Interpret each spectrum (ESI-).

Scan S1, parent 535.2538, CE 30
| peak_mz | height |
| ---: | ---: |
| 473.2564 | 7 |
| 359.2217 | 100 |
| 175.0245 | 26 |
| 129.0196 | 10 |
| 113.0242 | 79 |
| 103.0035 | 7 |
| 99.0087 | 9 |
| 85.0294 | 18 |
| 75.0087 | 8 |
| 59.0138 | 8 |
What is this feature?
Level 3: related to the [M-H]- ion of estradiol 3-glucuronide, CC12CCC3c4ccc(OC5OC(C(=O)O)C(O)C(O)C5O)cc4CCC3C1CCC2O, with +C4H8O2 (+88.0524 Da). (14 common, 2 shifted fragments) Formula C28H40O10, [M-H]-. The scaffold is a hypothesis. RT 292 s.
Annotated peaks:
- 59.0138: C2H3O2-
- 75.0087: C2H3O3-
- 85.0294: C4H5O2-
- 99.0087: C4H3O3-
- 103.0035: C3H3O4-
- 113.0242: C5H5O3-
- 129.0196: C5H5O4-
- 175.0245: C6H7O6-
- 359.2217: C22H31O4-

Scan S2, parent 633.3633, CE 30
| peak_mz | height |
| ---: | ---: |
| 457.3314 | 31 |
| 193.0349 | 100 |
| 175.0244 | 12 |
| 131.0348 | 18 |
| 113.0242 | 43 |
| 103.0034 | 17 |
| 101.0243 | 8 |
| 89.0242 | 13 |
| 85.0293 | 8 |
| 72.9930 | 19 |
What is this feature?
Ion C35H53O10-, likely [M-H]- of C35H54O10; structure open. Estimated probability 0.89. RT 322 s.
Annotated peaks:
- 72.9930: C2HO3-
- 85.0293: C4H5O2-
- 89.0242: C3H5O3-
- 101.0243: C4H5O3-
- 103.0034: C3H3O4-
- 113.0242: C5H5O3-
- 131.0348: C5H7O4-
- 175.0244: C6H7O6-
- 193.0349: C6H9O7-
- 457.3314: C29H45O4-

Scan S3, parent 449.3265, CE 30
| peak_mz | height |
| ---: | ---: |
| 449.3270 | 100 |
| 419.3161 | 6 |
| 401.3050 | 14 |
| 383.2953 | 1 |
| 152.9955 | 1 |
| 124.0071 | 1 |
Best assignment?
Composition C27H45O5-; not identified further. Class: Steroids and steroid derivatives. Estimated probability 1.00. RT 324 s.
Annotated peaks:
- 383.2953: C26H39O2-
- 401.3050: C26H41O3-
- 419.3161: C26H43O4-
- 449.3270: precursor

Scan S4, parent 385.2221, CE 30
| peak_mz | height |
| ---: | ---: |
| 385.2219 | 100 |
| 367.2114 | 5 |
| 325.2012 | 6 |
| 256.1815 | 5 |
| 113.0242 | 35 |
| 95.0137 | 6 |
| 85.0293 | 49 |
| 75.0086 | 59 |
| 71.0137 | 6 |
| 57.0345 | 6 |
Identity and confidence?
Composition C20H33O7-; not identified further. Estimated probability 1.00. RT 308 s.
Annotated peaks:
- 57.0345: C3H5O-
- 71.0137: C3H3O2-
- 75.0086: C2H3O3-
- 85.0293: C4H5O2-
- 95.0137: C5H3O2-
- 113.0242: C5H5O3-
- 325.2012: C18H29O5-
- 367.2114: C20H31O6-
- 385.2219: precursor

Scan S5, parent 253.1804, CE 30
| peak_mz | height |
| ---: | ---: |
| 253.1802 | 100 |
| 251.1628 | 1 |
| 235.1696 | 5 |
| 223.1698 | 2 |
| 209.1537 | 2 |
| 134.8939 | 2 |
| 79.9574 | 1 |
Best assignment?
Ion C15H25O3-, likely [M-H]- of C15H26O3; structure open. Estimated probability 0.98. RT 301 s.
Annotated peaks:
- 209.1537: C13H21O2-
- 223.1698: C14H23O2-
- 235.1696: C15H23O2-
- 253.1802: precursor

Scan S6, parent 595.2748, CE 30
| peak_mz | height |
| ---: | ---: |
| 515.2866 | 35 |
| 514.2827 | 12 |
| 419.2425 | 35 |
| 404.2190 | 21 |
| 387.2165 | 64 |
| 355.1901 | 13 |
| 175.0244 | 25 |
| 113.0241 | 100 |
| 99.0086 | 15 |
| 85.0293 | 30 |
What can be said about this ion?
Ion C30H43O12-, likely [M-H]- of C30H44O12; structure open. Estimated probability 0.99. RT 287 s.
Annotated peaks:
- 85.0293: C4H5O2-
- 99.0086: C4H3O3-
- 113.0241: C5H5O3-
- 175.0244: C6H7O6-
- 355.1901: C22H27O4-
- 387.2165: C23H31O5-
- 404.2190: C23H32O6-•
- 419.2425: C24H35O6-

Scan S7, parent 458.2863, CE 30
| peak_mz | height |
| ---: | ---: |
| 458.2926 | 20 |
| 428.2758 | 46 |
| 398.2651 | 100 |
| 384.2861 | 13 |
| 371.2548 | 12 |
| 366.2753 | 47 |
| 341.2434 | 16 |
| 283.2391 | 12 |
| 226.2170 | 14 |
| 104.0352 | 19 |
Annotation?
Composition C22H40N3O7-; not identified further. Class: Polypeptides. Estimated probability 1.00. RT 317 s.
Annotated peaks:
- 104.0352: C3H6NO3-
- 226.2170: C14H28NO-
- 283.2391: C16H31N2O2-
- 341.2434: C18H33N2O4-
- 366.2753: C20H36N3O3-
- 371.2548: C19H35N2O5-
- 384.2861: C20H38N3O4-
- 398.2651: C20H36N3O5-
- 428.2758: C21H38N3O6-

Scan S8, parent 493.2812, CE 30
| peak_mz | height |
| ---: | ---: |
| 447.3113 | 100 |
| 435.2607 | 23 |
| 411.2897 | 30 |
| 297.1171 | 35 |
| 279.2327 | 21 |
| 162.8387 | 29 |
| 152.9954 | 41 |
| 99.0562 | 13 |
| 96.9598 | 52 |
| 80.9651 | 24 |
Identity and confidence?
No confident match or formula. RT 319 s.

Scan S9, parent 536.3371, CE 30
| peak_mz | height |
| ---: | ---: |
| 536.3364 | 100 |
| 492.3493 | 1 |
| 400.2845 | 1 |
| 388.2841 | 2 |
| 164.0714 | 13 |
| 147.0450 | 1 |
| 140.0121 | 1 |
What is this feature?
Ion C33H46NO5-, likely [M-H]- of C33H47NO5; structure open. Class: Steroids and steroid derivatives. Estimated probability 0.99. RT 318 s.
Ranked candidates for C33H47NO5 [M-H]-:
- 7-oxophenylalaninolithocholic acid, CC(CCC(=O)NC(Cc1ccccc1)C(=O)O)C1CCC2C3C(=O)CC4CC(O)CCC4(C)C3CCC12C, p=30%
- CC(CCC(=O)NC(Cc1ccccc1)C(=O)O)C1CCC2C3CCC4CC(=O)CCC4(C)C3CC(O)C12C (in silico), p=4%
- something else, p=66%
Annotated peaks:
- 147.0450: C9H7O2-
- 164.0714: C9H10NO2-
- 388.2841: C24H38NO3-
- 400.2845: C25H38NO3-
- 536.3364: precursor

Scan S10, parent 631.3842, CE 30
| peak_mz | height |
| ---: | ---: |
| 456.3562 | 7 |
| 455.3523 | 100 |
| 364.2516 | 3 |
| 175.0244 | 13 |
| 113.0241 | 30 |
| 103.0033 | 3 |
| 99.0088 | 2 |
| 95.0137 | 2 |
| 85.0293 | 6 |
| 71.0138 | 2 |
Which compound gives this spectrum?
Ion C36H55O9-, likely [M-H]- of C36H56O9; structure open. Estimated probability 0.98. RT 324 s.
Annotated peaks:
- 85.0293: C4H5O2-
- 113.0241: C5H5O3-
- 175.0244: C6H7O6-
- 455.3523: C30H47O3-

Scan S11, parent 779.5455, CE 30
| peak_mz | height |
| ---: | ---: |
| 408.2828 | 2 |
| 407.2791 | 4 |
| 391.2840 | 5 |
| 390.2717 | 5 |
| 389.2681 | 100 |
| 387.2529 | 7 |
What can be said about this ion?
Composition C48H75O8-; not identified further. Class: Steroids and steroid derivatives. Estimated probability 0.97. RT 310 s.
Annotated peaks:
- 387.2529: C24H35O4-
- 389.2681: C24H37O4-
- 391.2840: C24H39O4-

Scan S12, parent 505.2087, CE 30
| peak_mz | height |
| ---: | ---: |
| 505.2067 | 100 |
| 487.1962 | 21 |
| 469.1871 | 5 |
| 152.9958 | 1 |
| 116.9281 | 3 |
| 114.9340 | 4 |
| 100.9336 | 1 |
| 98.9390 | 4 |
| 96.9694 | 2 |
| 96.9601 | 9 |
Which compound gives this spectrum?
Unassigned. RT 296 s.

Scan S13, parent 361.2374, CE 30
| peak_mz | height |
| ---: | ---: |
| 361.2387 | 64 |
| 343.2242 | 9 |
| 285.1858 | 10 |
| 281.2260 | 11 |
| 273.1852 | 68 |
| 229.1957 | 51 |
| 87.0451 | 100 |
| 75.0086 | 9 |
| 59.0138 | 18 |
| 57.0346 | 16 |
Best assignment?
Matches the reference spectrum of FA 22:5;O2: C22H34O4, ion [M-H]-. Belongs to fatty acid. RT 321 s.
Annotated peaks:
- 57.0346: C3H5O-
- 59.0138: C2H3O2-
- 87.0451: C4H7O2-
- 229.1957: C17H25-
- 273.1852: C18H25O2-
- 281.2260: C21H29-
- 285.1858: C19H25O2-
- 361.2387: precursor

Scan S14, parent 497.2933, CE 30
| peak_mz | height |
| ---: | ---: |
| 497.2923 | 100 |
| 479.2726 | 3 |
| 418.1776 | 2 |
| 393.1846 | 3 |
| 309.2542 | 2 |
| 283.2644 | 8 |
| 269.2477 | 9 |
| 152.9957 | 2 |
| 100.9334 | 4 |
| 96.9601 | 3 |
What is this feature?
No annotation. RT 322 s.

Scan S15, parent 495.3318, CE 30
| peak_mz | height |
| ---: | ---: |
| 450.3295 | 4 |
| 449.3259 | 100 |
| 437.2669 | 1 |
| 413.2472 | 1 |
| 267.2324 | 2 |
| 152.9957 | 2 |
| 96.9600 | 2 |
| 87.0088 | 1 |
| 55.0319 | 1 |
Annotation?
Composition C28H47O7-; not identified further. Class: Steroids and steroid derivatives. Estimated probability 0.97. RT 312 s.
Annotated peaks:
- 449.3259: C27H45O5-

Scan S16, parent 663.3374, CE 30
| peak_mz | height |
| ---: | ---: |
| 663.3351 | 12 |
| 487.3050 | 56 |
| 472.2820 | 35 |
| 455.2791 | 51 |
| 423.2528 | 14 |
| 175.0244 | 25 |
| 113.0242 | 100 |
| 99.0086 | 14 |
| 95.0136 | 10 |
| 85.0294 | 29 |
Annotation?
Composition C35H51O12-; not identified further. Estimated probability 0.98. RT 321 s.
Annotated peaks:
- 85.0294: C4H5O2-
- 95.0136: C5H3O2-
- 99.0086: C4H3O3-
- 113.0242: C5H5O3-
- 175.0244: C6H7O6-
- 423.2528: C27H35O4-
- 455.2791: C28H39O5-
- 472.2820: C28H40O6-•
- 487.3050: C29H43O6-
- 663.3351: precursor

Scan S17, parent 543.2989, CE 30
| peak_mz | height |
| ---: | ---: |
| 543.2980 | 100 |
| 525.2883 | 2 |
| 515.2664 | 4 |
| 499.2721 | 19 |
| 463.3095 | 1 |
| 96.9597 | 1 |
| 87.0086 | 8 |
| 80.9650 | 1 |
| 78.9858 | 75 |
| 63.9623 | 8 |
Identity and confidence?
Formula only (level 4): C28H48O8S, [M-H]-. RT 286 s.
Annotated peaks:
- 78.9858: CH3O2S-
- 87.0086: C3H3O3-
- 499.2721: C26H43O7S-
- 515.2664: C26H43O8S-
- 543.2980: precursor

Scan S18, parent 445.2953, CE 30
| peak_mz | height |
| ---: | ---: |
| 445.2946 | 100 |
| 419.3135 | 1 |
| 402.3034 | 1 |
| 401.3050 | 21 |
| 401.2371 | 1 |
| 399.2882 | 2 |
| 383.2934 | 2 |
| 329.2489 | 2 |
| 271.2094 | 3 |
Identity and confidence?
Composition C27H41O5-; not identified further. Estimated probability 1.00. RT 322 s.
Annotated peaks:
- 329.2489: C22H33O2-
- 401.3050: C26H41O3-
- 445.2946: precursor

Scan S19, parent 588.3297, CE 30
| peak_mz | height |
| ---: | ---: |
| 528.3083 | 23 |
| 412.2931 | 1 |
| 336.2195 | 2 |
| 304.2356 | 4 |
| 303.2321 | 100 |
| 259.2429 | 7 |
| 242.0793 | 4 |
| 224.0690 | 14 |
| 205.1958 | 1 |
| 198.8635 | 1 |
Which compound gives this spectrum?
LPC 20:4, C28H50NO7P, [M+HCOO]-; lysophosphatidylcholine by its class-specific fragments. RT 329 s.
Annotated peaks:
- 224.0690: C7H15NO5P-
- 259.2429: C19H31-
- 303.2321: C20H31O2-
- 528.3083: C27H47NO7P-

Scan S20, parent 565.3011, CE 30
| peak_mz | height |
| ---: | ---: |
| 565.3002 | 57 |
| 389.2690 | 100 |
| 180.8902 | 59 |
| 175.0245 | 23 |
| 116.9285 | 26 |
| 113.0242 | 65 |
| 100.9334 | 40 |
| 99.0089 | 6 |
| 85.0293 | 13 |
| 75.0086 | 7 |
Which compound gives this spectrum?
Composition C30H45O10-; not identified further. Estimated probability 0.92. RT 314 s.
Annotated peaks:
- 75.0086: C2H3O3-
- 85.0293: C4H5O2-
- 99.0089: C4H3O3-
- 113.0242: C5H5O3-
- 175.0245: C6H7O6-
- 389.2690: C24H37O4-
- 565.3002: precursor

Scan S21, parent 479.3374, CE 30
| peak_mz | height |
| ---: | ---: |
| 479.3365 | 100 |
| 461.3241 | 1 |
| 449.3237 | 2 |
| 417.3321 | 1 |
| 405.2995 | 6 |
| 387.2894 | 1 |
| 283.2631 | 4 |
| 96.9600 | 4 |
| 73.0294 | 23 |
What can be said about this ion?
Composition C28H47O6-; not identified further. Class: Steroids and steroid derivatives. Estimated probability 0.99. RT 312 s.
Annotated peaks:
- 73.0294: C3H5O2-
- 283.2631: C18H35O2-
- 405.2995: C25H41O4-
- 479.3365: precursor

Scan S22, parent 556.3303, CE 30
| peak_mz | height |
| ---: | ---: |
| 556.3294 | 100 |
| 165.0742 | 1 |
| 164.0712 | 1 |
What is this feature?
Composition C29H50NO7S-; not identified further. Another ion of the same compound would help confirm this. Estimated probability 0.92. RT 288 s.
Annotated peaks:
- 164.0712: C9H10NO2-
- 556.3294: precursor

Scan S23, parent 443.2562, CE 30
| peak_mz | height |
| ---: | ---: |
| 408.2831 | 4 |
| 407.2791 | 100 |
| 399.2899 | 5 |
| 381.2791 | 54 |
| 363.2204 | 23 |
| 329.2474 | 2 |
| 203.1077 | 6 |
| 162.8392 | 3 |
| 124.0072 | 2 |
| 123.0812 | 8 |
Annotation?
[M+Cl]- of C24H40O5: cholic acid, CC(CCC(=O)O)C1CCC2C3C(O)CC4CC(O)CCC4(C)C3CC(O)C12C, or an isomer much like it. Estimated probability 0.94. RT 303 s.
Ranked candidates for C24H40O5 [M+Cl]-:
- cholic acid, CC(CCC(=O)O)C1CCC2C3C(O)CC4CC(O)CCC4(C)C3CC(O)C12C, p=12%
- something else, p=88%
Annotated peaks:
- 123.0812: C8H11O-
- 203.1077: C13H15O2-
- 407.2791: C24H39O5-

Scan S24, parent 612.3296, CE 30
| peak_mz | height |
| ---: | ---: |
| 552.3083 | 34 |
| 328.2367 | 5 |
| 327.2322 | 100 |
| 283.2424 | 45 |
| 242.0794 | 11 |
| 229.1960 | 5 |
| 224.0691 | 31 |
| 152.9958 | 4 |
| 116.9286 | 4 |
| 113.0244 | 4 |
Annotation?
lysophosphatidylcholine; LPC 22:6; C30H50NO7P; [M+HCOO]-. RT 328 s.
Annotated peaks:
- 113.0244: C5H5O3-
- 224.0691: C7H15NO5P-
- 229.1960: C17H25-
- 242.0794: C7H17NO6P-
- 283.2424: C21H31-
- 327.2322: C22H31O2-
- 552.3083: C29H47NO7P-

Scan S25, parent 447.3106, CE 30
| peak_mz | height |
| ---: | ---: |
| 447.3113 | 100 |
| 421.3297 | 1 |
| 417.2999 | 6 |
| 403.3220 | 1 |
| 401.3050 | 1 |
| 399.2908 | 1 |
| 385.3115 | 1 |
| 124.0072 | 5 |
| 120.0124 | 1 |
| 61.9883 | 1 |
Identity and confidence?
Composition C27H43O5-; not identified further. Estimated probability 0.98. RT 307 s.
Annotated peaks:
- 385.3115: C26H41O2-
- 399.2908: C26H39O3-
- 401.3050: C26H41O3-
- 403.3220: C26H43O3-
- 417.2999: C26H41O4-
- 447.3113: precursor

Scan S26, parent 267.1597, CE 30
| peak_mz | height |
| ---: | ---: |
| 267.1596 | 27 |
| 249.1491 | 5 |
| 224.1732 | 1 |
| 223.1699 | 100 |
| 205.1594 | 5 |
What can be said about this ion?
Ion C15H23O4-, likely [M-H]- of C15H24O4; structure open. Estimated probability 0.99. RT 294 s.
Annotated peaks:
- 205.1594: C14H21O-
- 223.1699: C14H23O2-
- 249.1491: C15H21O3-
- 267.1596: precursor

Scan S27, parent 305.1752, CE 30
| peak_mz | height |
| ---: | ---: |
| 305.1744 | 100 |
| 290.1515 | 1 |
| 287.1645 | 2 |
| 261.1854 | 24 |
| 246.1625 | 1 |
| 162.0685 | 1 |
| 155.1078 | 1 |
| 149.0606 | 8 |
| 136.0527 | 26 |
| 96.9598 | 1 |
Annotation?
Composition C18H25O4-; not identified further. Estimated probability 1.00. RT 304 s.
Annotated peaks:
- 136.0527: C8H8O2-•
- 149.0606: C9H9O2-
- 155.1078: C9H15O2-
- 261.1854: C17H25O2-
- 287.1645: C18H23O3-
- 305.1744: precursor

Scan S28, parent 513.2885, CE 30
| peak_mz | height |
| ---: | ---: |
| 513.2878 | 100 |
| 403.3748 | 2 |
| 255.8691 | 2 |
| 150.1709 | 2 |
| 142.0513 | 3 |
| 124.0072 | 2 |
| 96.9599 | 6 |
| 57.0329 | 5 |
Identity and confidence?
Not annotated. RT 305 s.

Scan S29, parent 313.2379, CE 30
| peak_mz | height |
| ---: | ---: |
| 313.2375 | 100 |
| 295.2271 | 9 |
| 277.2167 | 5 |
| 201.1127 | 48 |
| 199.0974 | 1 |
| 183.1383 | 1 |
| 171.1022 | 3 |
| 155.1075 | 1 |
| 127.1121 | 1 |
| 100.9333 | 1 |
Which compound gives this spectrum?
[M-H]- of FA 18:1;O2, C18H34O4; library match, given at the level the spectrum supports. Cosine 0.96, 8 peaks. RT 317 s.
Annotated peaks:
- 127.1121: C8H15O-
- 155.1075: C9H15O2-
- 171.1022: C9H15O3-
- 199.0974: C10H15O4-
- 201.1127: C10H17O4-
- 277.2167: C18H29O2-
- 295.2271: C18H31O3-
- 313.2375: precursor

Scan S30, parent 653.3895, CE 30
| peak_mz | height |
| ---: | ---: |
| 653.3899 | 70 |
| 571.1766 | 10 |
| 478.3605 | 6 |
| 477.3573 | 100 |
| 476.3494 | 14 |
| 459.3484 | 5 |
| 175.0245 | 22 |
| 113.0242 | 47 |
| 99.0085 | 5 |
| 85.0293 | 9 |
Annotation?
Composition C35H57O11-; not identified further. Estimated probability 0.99. RT 314 s.
Annotated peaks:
- 85.0293: C4H5O2-
- 99.0085: C4H3O3-
- 113.0242: C5H5O3-
- 175.0245: C6H7O6-
- 459.3484: C29H47O4-
- 476.3494: C29H48O5-•
- 477.3573: C29H49O5-
- 653.3899: precursor

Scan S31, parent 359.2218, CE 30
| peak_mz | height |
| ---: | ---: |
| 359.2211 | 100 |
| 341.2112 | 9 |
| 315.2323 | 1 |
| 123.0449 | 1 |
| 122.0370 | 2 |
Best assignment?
Ion C22H31O4-, likely [M-H]- of C22H32O4; structure open. Estimated probability 0.99. RT 323 s.
Annotated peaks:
- 122.0370: C7H6O2-•
- 123.0449: C7H7O2-
- 315.2323: C21H31O2-
- 341.2112: C22H29O3-
- 359.2211: precursor

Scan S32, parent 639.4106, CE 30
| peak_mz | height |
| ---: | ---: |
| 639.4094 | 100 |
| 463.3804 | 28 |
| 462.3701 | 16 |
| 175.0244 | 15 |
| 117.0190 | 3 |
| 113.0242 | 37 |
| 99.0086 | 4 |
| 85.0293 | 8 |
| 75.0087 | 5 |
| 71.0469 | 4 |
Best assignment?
Composition C35H59O10-; not identified further. Estimated probability 0.98. RT 318 s.
Annotated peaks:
- 75.0087: C2H3O3-
- 85.0293: C4H5O2-
- 99.0086: C4H3O3-
- 113.0242: C5H5O3-
- 117.0190: C4H5O4-
- 175.0244: C6H7O6-
- 462.3701: C29H50O4-•
- 639.4094: precursor

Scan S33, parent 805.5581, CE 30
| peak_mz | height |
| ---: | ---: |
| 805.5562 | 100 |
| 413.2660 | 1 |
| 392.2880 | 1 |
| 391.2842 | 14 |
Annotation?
Composition C48H78NaO8-; not identified further. Another ion of the same compound would help confirm this. Estimated probability 0.93. RT 330 s.
Annotated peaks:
- 391.2842: C24H39O4-
- 413.2660: C24H38NaO4-
- 805.5562: precursor

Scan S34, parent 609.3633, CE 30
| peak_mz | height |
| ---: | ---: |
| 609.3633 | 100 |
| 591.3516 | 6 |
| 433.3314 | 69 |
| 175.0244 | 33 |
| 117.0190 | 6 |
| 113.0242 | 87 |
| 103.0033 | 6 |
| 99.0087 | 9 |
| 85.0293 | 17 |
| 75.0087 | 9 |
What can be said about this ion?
Composition C33H53O10-; not identified further. Estimated probability 0.99. RT 328 s.
Annotated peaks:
- 75.0087: C2H3O3-
- 85.0293: C4H5O2-
- 99.0087: C4H3O3-
- 103.0033: C3H3O4-
- 113.0242: C5H5O3-
- 117.0190: C4H5O4-
- 175.0244: C6H7O6-
- 433.3314: C27H45O4-
- 591.3516: C33H51O9-
- 609.3633: precursor

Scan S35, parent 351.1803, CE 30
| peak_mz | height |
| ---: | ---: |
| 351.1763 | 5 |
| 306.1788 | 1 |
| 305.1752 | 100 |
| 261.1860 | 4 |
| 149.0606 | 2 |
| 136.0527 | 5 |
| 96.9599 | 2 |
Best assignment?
Composition C19H27O6-; not identified further. Estimated probability 0.99. RT 304 s.
Annotated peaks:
- 261.1860: C17H25O2-
- 305.1752: C18H25O4-

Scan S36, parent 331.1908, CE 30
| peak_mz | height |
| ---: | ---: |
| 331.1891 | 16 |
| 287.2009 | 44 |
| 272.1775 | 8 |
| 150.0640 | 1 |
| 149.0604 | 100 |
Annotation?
Ion C20H27O4-, likely [M-H]- of C20H28O4; structure open. Estimated probability 1.00. RT 317 s.
Ranked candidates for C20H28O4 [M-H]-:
- 7'-carboxy-gamma-tocotrienol, CC(=CCCC1(C)CCc2cc(O)c(C)c(C)c2O1)CCC(=O)O, p=39%
- CCOC(=O)C(C)=CCCC1(C)CCc2cc(O)c(C)c(C)c2O1, p=20%
- CC(C)=CCc1c(O)c(C)c(C)c2c1CCC(C)(CCC(=O)O)O2, p=4%
- something else, p=37%
Annotated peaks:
- 149.0604: C9H9O2-
- 287.2009: C19H27O2-
- 331.1891: precursor

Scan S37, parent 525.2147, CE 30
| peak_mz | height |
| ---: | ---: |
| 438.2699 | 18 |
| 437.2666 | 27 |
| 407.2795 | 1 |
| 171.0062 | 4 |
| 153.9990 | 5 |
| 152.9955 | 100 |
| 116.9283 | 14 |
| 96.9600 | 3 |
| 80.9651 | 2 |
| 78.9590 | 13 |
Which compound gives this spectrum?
Unassigned. RT 311 s.

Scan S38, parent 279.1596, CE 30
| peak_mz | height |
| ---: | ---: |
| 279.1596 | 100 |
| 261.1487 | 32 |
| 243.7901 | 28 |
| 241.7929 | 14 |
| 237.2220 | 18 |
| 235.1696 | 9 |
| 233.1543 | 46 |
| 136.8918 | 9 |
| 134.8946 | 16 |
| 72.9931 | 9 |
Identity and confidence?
Composition C16H23O4-; not identified further. Estimated probability 1.00. RT 323 s.
Annotated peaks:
- 72.9931: C2HO3-
- 233.1543: C15H21O2-
- 235.1696: C15H23O2-
- 261.1487: C16H21O3-
- 279.1596: precursor

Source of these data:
Species: Mus musculus
Acquired on: Thermo Orbitrap Exploris 120
Material: ileal contents
Time: 8 weeks
Strain: C57BL/6J
Extract: 80% methanol-water
Treatment: saline control (gavage)
Dose: 0 mg/kg
Project: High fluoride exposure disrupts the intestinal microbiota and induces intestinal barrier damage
